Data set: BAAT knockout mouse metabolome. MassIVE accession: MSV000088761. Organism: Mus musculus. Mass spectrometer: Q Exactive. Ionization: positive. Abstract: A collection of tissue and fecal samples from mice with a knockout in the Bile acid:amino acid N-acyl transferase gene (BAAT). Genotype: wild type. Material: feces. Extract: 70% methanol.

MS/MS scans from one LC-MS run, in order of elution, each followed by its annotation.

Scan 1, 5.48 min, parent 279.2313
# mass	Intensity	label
55.0544	0.17	C4H7+
57.0699	0.07	C4H9+
59.0493	0.07	C3H7O+
67.0542	0.84	C5H7+
69.0699	0.17	C5H9+
79.0541	0.21	C6H7+
81.0697	1.00	C6H9+
83.0854	0.11	C6H11+
84.0806	0.10
93.0698	0.22	C7H9+
95.0854	0.70	C7H11+
97.0646	0.06	C6H9O+
105.0698	0.08	C8H9+
107.0852	0.13	C8H11+
109.1011	0.27	C8H13+
119.0851	0.08	C9H11+
121.1010	0.13	C9H13+
123.1168	0.14	C9H15+
133.1005	0.07	C10H13+
135.1167	0.06	C10H15+
137.1318	0.08	C10H17+
149.0233	0.11
159.1164	0.06
173.1324	0.05
219.0570	0.09
243.2112	0.09	C18H27+ loss of 2 H2O
261.2206	0.11	C18H29O+ loss of H2O
279.2313	0.89	precursor
Call: The ion is C18H31O2+. Estimated probability 1.00.

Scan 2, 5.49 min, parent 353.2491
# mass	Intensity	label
55.0544	0.10	C4H7+
67.0542	0.12	C5H7+
69.0698	0.08	C5H9+
79.0541	0.09	C6H7+
81.0698	0.26	C6H9+
83.0854	0.08	C6H11+
93.0700	0.12
95.0855	0.17	C7H11+
105.0698	0.12	C8H9+
107.0855	0.10	C8H11+
109.1010	0.09	C8H13+
119.0858	0.09
121.1013	0.10
123.1169	0.08	C9H15+
131.0856	0.10
143.0851	0.17	C11H11+
145.1008	0.11	C11H13+
157.1008	0.13	C12H13+
159.1170	0.10
169.1012	0.09
171.1166	0.08	C13H15+
183.1172	0.10
197.1324	0.10	C12H18FO+
211.1476	0.13
225.1635	0.11
271.1688	0.10
335.2366	0.15	C21H32FO2+ loss of H2O
353.2470	1.00	precursor
Call: Formula only (level 4): ion C21H34FO3+; adduct uncertain.

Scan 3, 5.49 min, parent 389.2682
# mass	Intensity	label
55.0543	0.14	C4H7+
67.0542	0.18	C5H7+
81.0698	0.30	C6H9+
93.0697	0.23	C7H9+
95.0856	0.22	C7H11+
105.0696	0.26	C8H9+
107.0853	0.30	C8H11+
109.1007	0.11	C8H13+
117.0698	0.12	C9H9+
119.0855	0.17	C9H11+
121.1010	0.17	C9H13+
131.0853	0.14	C10H11+
133.1012	0.13	C10H13+
135.1166	0.10	C10H15+
143.0854	0.14	C11H11+
145.1009	0.22	C11H13+
147.1169	0.11	C11H15+
157.1019	0.21	C12H13+
159.1164	0.24	C12H15+
171.1167	0.12	C13H15+
185.1320	0.10	C14H17+
199.1489	0.11
211.1480	0.10	C16H19+
227.1791	0.12	C17H23+
335.2356	0.21	C24H31O+ loss of 3 H2O
353.2462	0.88	C24H33O2+ loss of 2 H2O
371.2571	1.00	C24H35O3+ loss of H2O
389.2645	0.21	precursor
Call: The ion is C24H37O4+. Possibly formed in the source. Estimated probability 1.00.

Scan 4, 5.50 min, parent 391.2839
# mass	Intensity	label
55.0544	0.11	C4H7+
67.0544	0.14	C5H7+
69.0699	0.07	C5H9+
79.0541	0.08	C6H7+
81.0697	0.22	C6H9+
91.0653	0.09
93.0699	0.14	C7H9+
95.0855	0.17	C7H11+
105.0697	0.25	C8H9+
107.0854	0.20	C8H11+
109.1011	0.08	C8H13+
119.0858	0.20	C9H11+
131.0853	0.16	C10H11+
133.1012	0.12	C10H13+
145.1009	0.18	C11H13+
147.1163	0.10	C11H15+
157.1012	0.11	C12H13+
159.1171	0.17	C12H15+
161.1322	0.10	C12H17+
171.1167	0.09	C13H15+
199.1480	0.09	C15H19+
213.1641	0.08	C16H21+
221.0441	0.10
259.0961	0.34
277.1064	0.59
292.1302	0.47
355.2620	1.00	C24H35O2+ loss of 2 H2O
373.2744	0.25	C24H37O3+ loss of H2O
Call: The ion is C24H39O4+. Estimated probability 1.00.
Possible structures (probability): Apocholic acid, CC(CCC(=O)O)C1CCC2=C3CCC4CC(O)CCC4(C)C3CC(O)C21C as [M+H]+: 0.14; cholic acid, CC(CCC(=O)O)C1CCC2C3C(O)CC4CC(O)CCC4(C)C3CC(O)C12C as [M+H-H2O]+: 0.04; something else: 0.82

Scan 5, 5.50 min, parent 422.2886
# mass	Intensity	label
81.0698	0.06	C6H9+
93.0698	0.06	C7H9+
95.0853	0.06	C7H11+
105.0698	0.06	C8H9+
107.0856	0.04	C8H11+
110.0599	0.10
111.0802	0.04	C7H11O+
133.1010	0.04	C10H13+
143.0853	0.04
145.1007	0.04	C11H13+
157.1012	0.09	C12H13+
169.1012	0.05	C13H13+
175.1113	0.04
183.1168	0.04
195.1164	0.04
209.1320	0.08	C16H17+
223.1476	0.05	C17H19+
227.1425	0.09	C16H19O+
243.1378	0.04
259.1702	0.04
275.1797	0.05	C21H23+
281.1884	0.05
293.1890	0.07	C21H25O+
333.2202	0.17	C24H29O+ loss of H11NO4
351.2308	0.41	C24H31O2+ loss of H9NO3
369.2415	1.00	C24H33O3+ loss of 2 H2O + NH3
387.2520	0.44	C24H35O4+ loss of H2O + NH3
422.2894	0.33	precursor
Call: Ion formula probably C24H40NO5+. Class: Steroids and steroid derivatives. Estimated probability 0.71.

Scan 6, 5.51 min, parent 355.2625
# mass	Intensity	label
55.0544	0.05	C4H7+
67.0543	0.05	C5H7+
79.0541	0.05	C6H7+
81.0697	0.14	C6H9+
85.0647	0.04	C5H9O+
93.0698	0.10	C7H9+
95.0854	0.11	C7H11+
105.0698	0.14	C8H9+
107.0854	0.13	C8H11+
109.1010	0.06	C8H13+
119.0853	0.11	C9H11+
121.1012	0.06	C9H13+
131.0854	0.07	C10H11+
133.1010	0.08	C10H13+
135.1167	0.05	C10H15+
145.1011	0.12	C11H13+
147.1166	0.07	C11H15+
157.1008	0.06	C12H13+
159.1167	0.10	C12H15+
161.1323	0.05	C12H17+
171.1169	0.04	C13H15+
185.1323	0.05	C14H17+
199.1481	0.05	C15H19+
213.1641	0.09	C16H21+
227.1790	0.05	C17H23+
241.1943	0.04	C18H25+
337.2528	0.05	C24H33O+ loss of H2O
355.2622	1.00	precursor
Call: The ion is C24H35O2+. Estimated probability 1.00.

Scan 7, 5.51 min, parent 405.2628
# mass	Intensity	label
55.0544	0.13	C4H7+
67.0543	0.21	C5H7+
69.0700	0.12	C5H9+
79.0542	0.13	C6H7+
81.0698	0.33	C6H9+
93.0696	0.26	C7H9+
95.0854	0.25	C7H11+
105.0699	0.15	C8H9+
107.0854	0.19	C8H11+
109.1015	0.12	C8H13+
119.0855	0.19	C9H11+
131.0855	0.16	C10H11+
133.1010	0.19	C10H13+
137.0456	0.15
145.1011	0.23	C11H13+
147.1170	0.13	C11H15+
157.1004	0.17	C12H13+
159.1169	0.19	C12H15+
195.1172	0.14	C15H15+
197.1322	0.17	C15H17+
243.1376	0.18	C16H19O2+
305.2275	0.12
323.2367	0.17	C23H31O+ loss of CH6O4
333.2211	0.19	C24H29O+ loss of H8O4
351.2312	0.86	C24H31O2+ loss of 3 H2O
369.2416	1.00	C24H33O3+ loss of 2 H2O
387.2523	0.79	C24H35O4+ loss of H2O
405.2654	0.20	precursor
Call: The ion is C24H37O5+. Estimated probability 1.00.

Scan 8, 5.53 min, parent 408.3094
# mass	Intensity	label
79.0540	0.09	C6H7+
81.0698	0.18	C6H9+
93.0698	0.13	C7H9+
95.0854	0.14	C7H11+
105.0698	0.23	C8H9+
107.0853	0.19	C8H11+
119.0854	0.15	C9H11+
121.1011	0.10	C9H13+
133.1009	0.14	C10H13+
143.0855	0.08	C11H11+
145.1009	0.20	C11H13+
147.1165	0.12	C11H15+
157.1011	0.14	C12H13+
159.1166	0.14	C12H15+
171.1169	0.13	C13H15+
183.1165	0.08	C14H15+
185.1320	0.08	C14H17+
197.1321	0.09	C15H17+
199.1479	0.13	C15H19+
213.1635	0.21	C16H21+
243.1373	0.10
308.2446	0.09
353.2461	0.24
354.2496	0.28
355.2620	1.00	C24H35O2+ loss of 2 H2O + NH3
371.2576	0.12
372.2599	0.16
373.2727	0.47	C24H37O3+ loss of H2O + NH3
Call: The ion is C24H42NO4+. Estimated probability 1.00.
